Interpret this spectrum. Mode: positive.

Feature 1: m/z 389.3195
strong (>30%): 253.195 [C19H25+] 293.226 [C22H29+ (C7H12 lost)] 279.210 [C21H27+] 305.226 [C23H29+ (C6H12 lost)]
medium (5-30%): 389.319 [C29H41+ precursor] 251.179 [C19H23+] 109.101 [C8H13+] 69.070 [C5H9+] 197.132 [C15H17+] 319.242 [C24H31+ (C5H10 lost)] 123.117 [C9H15+] 254.199 291.210 [C22H27+ (C7H14 lost)] 333.256 97.102 [C7H13+] 111.117 [C8H15+] 223.148 [C17H19+] 237.164 [C18H21+] 307.242 [C23H31+ (C6H10 lost)] 83.086 [C6H11+] 294.229 316.320
Best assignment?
The ion is C29H41+. This ion alone may not settle the call. Observed at 769 s. CE 30.

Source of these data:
Sample origin: Mus musculus
MS platform: Thermo Q Exactive Orbitrap
Study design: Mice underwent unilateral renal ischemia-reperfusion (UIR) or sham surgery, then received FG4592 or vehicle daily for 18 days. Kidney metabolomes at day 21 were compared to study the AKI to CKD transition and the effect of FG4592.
Treatment: unilateral ischemia-reperfusion (UIR)
Material: kidney
Time: day 21 after surgery
Strain: C57BL/6
Method: positive mode
Data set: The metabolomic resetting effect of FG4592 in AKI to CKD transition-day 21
